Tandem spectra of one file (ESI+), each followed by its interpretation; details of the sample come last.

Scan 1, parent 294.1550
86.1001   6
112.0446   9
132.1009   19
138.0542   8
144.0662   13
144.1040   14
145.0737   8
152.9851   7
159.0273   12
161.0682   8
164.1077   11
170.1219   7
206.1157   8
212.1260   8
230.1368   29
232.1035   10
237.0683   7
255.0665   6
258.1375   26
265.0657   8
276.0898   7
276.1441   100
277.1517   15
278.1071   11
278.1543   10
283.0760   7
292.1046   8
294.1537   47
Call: Ion formula C12H24NO7+; adduct and structure open. Estimated probability 0.97. tR 0.4 min.
Fragment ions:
294.1537 precursor
276.1441 C12H22NO6+ (loss of H2O)
164.1077 C10H14NO+
144.0662 C6H10NO3+
138.0542 C7H8NO2+
132.1009 C6H14NO2+

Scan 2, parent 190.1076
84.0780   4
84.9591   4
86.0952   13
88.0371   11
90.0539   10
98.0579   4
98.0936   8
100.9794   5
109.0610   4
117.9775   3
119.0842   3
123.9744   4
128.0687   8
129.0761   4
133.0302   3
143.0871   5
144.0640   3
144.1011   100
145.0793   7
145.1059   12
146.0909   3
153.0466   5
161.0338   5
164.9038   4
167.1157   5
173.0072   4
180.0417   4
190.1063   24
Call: Ion formula C8H16NO4+; adduct and structure open. Likely class: Carboxylic acids and derivatives. Estimated probability 1.00. tR 0.7 min.
Fragment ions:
190.1063 precursor
144.1011 C7H14NO2+ (loss of CH2O2)

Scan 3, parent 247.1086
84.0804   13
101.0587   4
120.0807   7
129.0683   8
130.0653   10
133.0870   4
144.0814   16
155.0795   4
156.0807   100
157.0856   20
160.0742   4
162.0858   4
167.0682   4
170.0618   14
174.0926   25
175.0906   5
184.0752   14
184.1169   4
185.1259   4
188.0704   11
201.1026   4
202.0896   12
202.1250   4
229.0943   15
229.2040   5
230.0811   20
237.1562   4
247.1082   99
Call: C13H15N2O3+; most likely C13H14N2O3 as [M+H]+. No structure assigned. Estimated probability 0.91. tR 2.1 min.
Fragment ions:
247.1082 precursor
230.0811 C13H12NO3+ (loss of NH3)
201.1026 C12H13N2O+ (loss of CH2O2)
188.0704 C11H10NO2+ (loss of C2H5NO)
184.0752 C12H10NO+ (loss of CH5NO2)
156.0807 C11H10N+ (loss of C2H5NO3)
144.0814 C10H10N+
130.0653 C9H8N+
120.0807 C8H10N+
101.0587 C5H9O2+
84.0804 C5H10N+
Structure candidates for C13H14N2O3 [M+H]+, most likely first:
O=C(O)C1Cc2c([nH]c3ccccc23)C(CO)N1 (43%)
2-amino-5-(1H-indol-3-yl)-4-oxopentanoic acid, NC(CC(=O)Cc1c[nH]c2ccccc12)C(=O)O (4%)
something else (53%)

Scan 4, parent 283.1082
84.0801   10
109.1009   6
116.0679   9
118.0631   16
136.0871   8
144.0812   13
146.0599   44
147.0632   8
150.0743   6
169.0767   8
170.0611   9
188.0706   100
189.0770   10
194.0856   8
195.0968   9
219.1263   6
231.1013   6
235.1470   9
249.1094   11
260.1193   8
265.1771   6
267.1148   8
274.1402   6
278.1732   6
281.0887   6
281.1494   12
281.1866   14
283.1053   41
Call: C16H15N2O3+; most likely C16H14N2O3 as [M+H]+. No structure assigned. Estimated probability 0.93. tR 2.4 min.
Fragment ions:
283.1053 precursor
188.0706 C11H10NO2+ (loss of C5H5NO)
169.0767 C11H9N2+
146.0599 C9H8NO+
144.0812 C10H10N+

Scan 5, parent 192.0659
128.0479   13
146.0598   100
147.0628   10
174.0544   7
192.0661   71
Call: C10H10NO3+; most likely C10H9NO3 as [M+H]+. No structure assigned. Estimated probability 0.99. tR 2.4 min.
Fragment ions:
192.0661 precursor
174.0544 C10H8NO2+ (loss of H2O)
146.0598 C9H8NO+ (loss of CH2O2)
Structure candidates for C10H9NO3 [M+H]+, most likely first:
(2-oxo-2,3-dihydro-1H-indol-3-yl)acetic acid, O=C(O)CC1C(O)=Nc2ccccc21 (22%)
3-oxo-2,4-dihydro-1H-quinoline-2-carboxylic acid, O=C(O)C1Nc2ccccc2CC1=O (6%)
2-oxo-1,2,3,4-tetrahydroquinoline-4-carboxylic acid, O=C(O)C1CC(O)=Nc2ccccc21 (3%)
5-hydroxyindole-3-acetic acid, O=C(O)Cc1c[nH]c2ccc(O)cc12 (3%)
something else (66%)

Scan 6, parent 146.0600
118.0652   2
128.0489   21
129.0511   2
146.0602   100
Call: Ion formula C9H8NO+; adduct and structure open. Estimated probability 1.00. tR 2.5 min.
Fragment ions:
146.0602 precursor
128.0489 C9H6N+ (loss of H2O)
118.0652 C8H8N+ (loss of CO)

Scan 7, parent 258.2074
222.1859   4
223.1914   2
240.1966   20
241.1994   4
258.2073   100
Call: C14H28NO3+; most likely C14H27NO3 as [M+H]+. No structure assigned. Estimated probability 0.94. tR 2.6 min.
Fragment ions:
258.2073 precursor
240.1966 C14H26NO2+ (loss of H2O)
222.1859 C14H24NO+ (loss of 2 H2O)
Structure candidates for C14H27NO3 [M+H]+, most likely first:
CC1NC(CCCCCCCC(=O)O)CCC1O (21%)
something else (79%)

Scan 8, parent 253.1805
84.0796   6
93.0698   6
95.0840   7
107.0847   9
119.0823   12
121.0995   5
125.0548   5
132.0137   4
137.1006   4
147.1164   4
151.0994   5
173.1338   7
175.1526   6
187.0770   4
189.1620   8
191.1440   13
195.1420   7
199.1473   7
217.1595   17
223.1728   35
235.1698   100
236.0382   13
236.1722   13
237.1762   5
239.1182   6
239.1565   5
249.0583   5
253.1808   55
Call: Ion formula C15H25O3+; adduct and structure open. Estimated probability 1.00. tR 2.6 min.
Fragment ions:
253.1808 precursor
235.1698 C15H23O2+ (loss of H2O)
217.1595 C15H21O+ (loss of 2 H2O)
199.1473 C15H19+ (loss of 3 H2O)
107.0847 C8H11+
93.0698 C7H9+

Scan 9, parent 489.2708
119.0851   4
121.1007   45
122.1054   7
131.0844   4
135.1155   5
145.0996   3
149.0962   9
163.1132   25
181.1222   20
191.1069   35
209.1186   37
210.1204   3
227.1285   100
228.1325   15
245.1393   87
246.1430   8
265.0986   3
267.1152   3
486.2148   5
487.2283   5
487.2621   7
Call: Ion formula C24H41O10+; adduct and structure open. Estimated probability 1.00. tR 2.7 min.
Fragment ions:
245.1393 C12H21O5+
227.1285 C12H19O4+
191.1069 C12H15O2+
181.1222 C11H17O2+
149.0962 C10H13O+
121.1007 C9H13+

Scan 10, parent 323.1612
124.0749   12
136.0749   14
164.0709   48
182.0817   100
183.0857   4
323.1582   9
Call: Best ion formula, uncertain: C16H23N2O5+. Estimated probability 0.51. tR 2.8 min.
Fragment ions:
323.1582 precursor
182.0817 C9H12NO3+
164.0709 C9H10NO2+
136.0749 C8H10NO+
124.0749 C7H10NO+

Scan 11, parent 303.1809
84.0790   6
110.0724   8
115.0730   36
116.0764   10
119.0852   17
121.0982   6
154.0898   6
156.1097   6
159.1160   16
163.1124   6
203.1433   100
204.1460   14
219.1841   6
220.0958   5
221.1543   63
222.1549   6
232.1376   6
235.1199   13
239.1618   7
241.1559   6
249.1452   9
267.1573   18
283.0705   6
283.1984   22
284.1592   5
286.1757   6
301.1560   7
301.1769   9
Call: Ion formula C15H27O6+; adduct and structure open. Another ion of the same compound would help confirm this. Estimated probability 0.93. tR 3.0 min.
Fragment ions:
221.1543 C14H21O2+ (loss of CH6O4)
203.1433 C14H19O+
163.1124 C11H15O+
159.1160 C12H15+
119.0852 C9H11+

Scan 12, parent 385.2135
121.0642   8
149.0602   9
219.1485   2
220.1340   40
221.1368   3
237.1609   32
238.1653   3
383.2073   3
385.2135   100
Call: Ion formula C22H29N2O4+; adduct and structure open. Estimated probability 0.99. tR 3.6 min.
Fragment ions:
385.2135 precursor
237.1609 C13H21N2O2+
220.1340 C13H18NO2+
149.0602 C9H9O2+
121.0642 C8H9O+

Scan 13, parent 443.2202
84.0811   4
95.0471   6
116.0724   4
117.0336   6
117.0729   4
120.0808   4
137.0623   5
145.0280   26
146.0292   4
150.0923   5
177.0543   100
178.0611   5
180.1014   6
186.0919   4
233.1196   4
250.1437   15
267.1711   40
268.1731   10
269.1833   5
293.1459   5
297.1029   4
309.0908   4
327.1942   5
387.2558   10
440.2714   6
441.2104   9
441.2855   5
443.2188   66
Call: Ion formula C24H31N2O6+; adduct and structure open. Likely class: Cinnamic acids and derivatives. Estimated probability 0.98. tR 3.7 min.
Fragment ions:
443.2188 precursor
327.1942 C21H27O3+
267.1711 C14H23N2O3+
250.1437 C14H20NO3+
180.1014 C10H14NO2+
177.0543 C10H9O3+
150.0923 C9H12NO+
145.0280 C9H5O2+
117.0336 C8H5O+
84.0811 C5H10N+

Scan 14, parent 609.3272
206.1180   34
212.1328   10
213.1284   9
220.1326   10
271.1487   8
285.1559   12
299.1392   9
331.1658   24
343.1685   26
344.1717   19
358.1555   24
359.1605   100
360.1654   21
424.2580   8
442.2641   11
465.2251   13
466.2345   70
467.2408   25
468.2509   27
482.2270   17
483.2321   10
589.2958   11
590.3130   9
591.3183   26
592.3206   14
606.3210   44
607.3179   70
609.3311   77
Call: C33H45N4O7+; most likely C33H44N4O7 as [M+H]+. No structure assigned. Estimated probability 0.95. tR 3.8 min.
Fragment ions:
609.3311 precursor
591.3183 C33H43N4O6+ (loss of H2O)
482.2270 C26H32N3O6+
466.2345 C26H32N3O5+
424.2580 C25H34N3O3+
359.1605 C19H23N2O5+
358.1555 C22H20N3O2+
344.1717 C16H26NO7+
343.1685 C24H23O2+
331.1658 C18H23N2O4+
299.1392 C17H19N2O3+
285.1559 C12H21N4O4+
220.1326 C13H18NO2+
206.1180 C12H16NO2+

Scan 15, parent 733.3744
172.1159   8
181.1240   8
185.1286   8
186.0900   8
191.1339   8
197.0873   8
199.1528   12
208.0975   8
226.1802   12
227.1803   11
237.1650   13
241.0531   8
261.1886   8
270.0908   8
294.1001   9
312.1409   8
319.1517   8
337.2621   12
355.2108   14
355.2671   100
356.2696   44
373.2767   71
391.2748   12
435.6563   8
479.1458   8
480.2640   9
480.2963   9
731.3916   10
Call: Level 4: C40H45FN10O3 | [M+H]+. tR 4.8 min.
Fragment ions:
480.2963 C27H38N5O3+
319.1517 C14H19N6O3+
312.1409 C19H19FNO2+
294.1001 C12H13FN5O3+
237.1650 C15H22FO+
226.1802 C13H24NO2+
208.0975 C11H14NO3+
185.1286 C9H17N2O2+
181.1240 C8H18FO3+

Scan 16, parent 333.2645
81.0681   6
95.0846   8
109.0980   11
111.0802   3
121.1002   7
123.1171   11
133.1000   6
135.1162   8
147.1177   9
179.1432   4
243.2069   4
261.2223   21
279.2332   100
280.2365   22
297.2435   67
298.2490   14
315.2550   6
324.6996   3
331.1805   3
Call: C18H37O5+; most likely C18H36O5 as [M+H]+. No structure assigned. Likely class: Fatty Acyls. Estimated probability 0.98. tR 4.9 min.
Fragment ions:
297.2435 C18H33O3+ (loss of 2 H2O)
279.2332 C18H31O2+ (loss of 3 H2O)
261.2223 C18H29O+ (loss of H8O4)
179.1432 C12H19O+
147.1177 C11H15+
135.1162 C10H15+
123.1171 C9H15+
121.1002 C9H13+
95.0846 C7H11+

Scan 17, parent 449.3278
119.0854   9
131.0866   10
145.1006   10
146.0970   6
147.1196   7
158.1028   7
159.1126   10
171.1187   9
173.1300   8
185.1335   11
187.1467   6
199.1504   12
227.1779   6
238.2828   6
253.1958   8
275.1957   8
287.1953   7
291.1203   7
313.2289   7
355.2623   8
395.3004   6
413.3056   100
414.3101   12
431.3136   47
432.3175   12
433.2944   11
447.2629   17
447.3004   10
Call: Ion formula C27H45O5+; adduct and structure open. Estimated probability 1.00. tR 5.0 min.
Fragment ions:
433.2944 C26H41O5+ (loss of CH4)
431.3136 C27H43O4+ (loss of H2O)
413.3056 C27H41O3+ (loss of 2 H2O)
355.2623 C24H35O2+ (loss of C3H10O3)
145.1006 C11H13+
119.0854 C9H11+

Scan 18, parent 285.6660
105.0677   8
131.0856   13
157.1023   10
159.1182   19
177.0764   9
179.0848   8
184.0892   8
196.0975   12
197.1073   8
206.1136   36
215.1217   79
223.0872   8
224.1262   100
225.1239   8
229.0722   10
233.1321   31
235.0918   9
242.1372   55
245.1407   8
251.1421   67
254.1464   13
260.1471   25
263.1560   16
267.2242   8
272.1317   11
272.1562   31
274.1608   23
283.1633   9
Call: Unknown. tR 5.1 min.

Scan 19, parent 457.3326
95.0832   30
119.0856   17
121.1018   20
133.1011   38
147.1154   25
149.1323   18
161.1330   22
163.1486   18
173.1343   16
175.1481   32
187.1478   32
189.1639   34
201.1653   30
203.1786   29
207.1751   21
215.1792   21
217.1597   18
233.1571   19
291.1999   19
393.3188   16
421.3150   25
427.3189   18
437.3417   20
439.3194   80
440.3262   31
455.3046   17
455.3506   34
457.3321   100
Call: Ion formula C29H45O4+; adduct and structure open. Estimated probability 1.00. tR 5.8 min.
Fragment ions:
457.3321 precursor
440.3262 C29H44O3+•
439.3194 C29H43O3+ (loss of H2O)
427.3189 C28H43O3+ (loss of CH2O)
217.1597 C15H21O+
215.1792 C16H23+
207.1751 C14H23O+
203.1786 C15H23+
189.1639 C14H21+
187.1478 C14H19+
175.1481 C13H19+
163.1486 C12H19+
161.1330 C12H17+
149.1323 C11H17+
133.1011 C10H13+
121.1018 C9H13+
119.0856 C9H11+

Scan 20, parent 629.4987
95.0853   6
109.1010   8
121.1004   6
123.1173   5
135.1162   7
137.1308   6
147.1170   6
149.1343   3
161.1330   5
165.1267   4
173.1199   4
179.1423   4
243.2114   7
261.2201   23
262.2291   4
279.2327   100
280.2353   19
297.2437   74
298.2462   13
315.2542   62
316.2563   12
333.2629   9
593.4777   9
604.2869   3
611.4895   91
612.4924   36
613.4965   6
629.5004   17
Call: Ion formula C36H69O8+; adduct and structure open. Estimated probability 0.93. tR 6.2 min.
Fragment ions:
629.5004 precursor
611.4895 C36H67O7+ (loss of H2O)
593.4777 C36H65O6+ (loss of 2 H2O)
333.2629 C18H37O5+
315.2542 C18H35O4+
297.2437 C18H33O3+
279.2327 C18H31O2+
261.2201 C18H29O+
243.2114 C18H27+
165.1267 C11H17O+
161.1330 C12H17+
147.1170 C11H15+
135.1162 C10H15+
123.1173 C9H15+
121.1004 C9H13+
109.1010 C8H13+
95.0853 C7H11+

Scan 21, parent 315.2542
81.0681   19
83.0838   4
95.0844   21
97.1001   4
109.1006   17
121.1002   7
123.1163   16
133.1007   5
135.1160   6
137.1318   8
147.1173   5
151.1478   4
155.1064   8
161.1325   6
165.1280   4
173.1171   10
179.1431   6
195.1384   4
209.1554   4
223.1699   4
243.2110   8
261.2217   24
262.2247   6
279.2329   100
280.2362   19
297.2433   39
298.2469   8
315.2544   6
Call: Ion formula C18H35O4+; adduct and structure open. May be an in-source fragment. Estimated probability 1.00. tR 6.2 min.
Fragment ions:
315.2544 precursor
297.2433 C18H33O3+ (loss of H2O)
279.2329 C18H31O2+ (loss of 2 H2O)
261.2217 C18H29O+ (loss of 3 H2O)
243.2110 C18H27+ (loss of H8O4)
173.1171 C9H17O3+
165.1280 C11H17O+
161.1325 C12H17+
155.1064 C9H15O2+
147.1173 C11H15+
137.1318 C10H17+
135.1160 C10H15+
133.1007 C10H13+
123.1163 C9H15+
121.1002 C9H13+
109.1006 C8H13+

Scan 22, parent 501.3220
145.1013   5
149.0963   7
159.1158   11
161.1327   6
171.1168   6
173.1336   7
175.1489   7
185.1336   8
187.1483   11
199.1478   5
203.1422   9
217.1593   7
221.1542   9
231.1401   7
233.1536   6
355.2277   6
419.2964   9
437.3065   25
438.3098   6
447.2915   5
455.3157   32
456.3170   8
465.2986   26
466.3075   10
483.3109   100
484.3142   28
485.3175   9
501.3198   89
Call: Ion formula C30H45O6+; adduct and structure open. Estimated probability 1.00. tR 6.2 min.
Fragment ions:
501.3198 precursor
483.3109 C30H43O5+ (loss of H2O)
466.3075 C30H42O4+•
465.2986 C30H41O4+ (loss of 2 H2O)
455.3157 C29H43O4+ (loss of CH2O2)
447.2915 C30H39O3+ (loss of 3 H2O)
437.3065 C29H41O3+ (loss of CH2O2 + H2O)
419.2964 C29H39O2+ (loss of CH6O4)
355.2277 C23H31O3+
233.1536 C15H21O2+
221.1542 C14H21O2+
217.1593 C15H21O+
203.1422 C14H19O+
199.1478 C15H19+
187.1483 C14H19+
175.1489 C13H19+
171.1168 C13H15+
161.1327 C12H17+
159.1158 C12H15+
149.0963 C10H13O+
145.1013 C11H13+

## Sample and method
Sample origin: Mus musculus
Instrument: maXis
Preparation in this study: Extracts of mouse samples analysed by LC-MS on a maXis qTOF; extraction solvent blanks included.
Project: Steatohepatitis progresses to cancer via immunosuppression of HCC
Keywords: HCC, NAFLD, NASH
Repository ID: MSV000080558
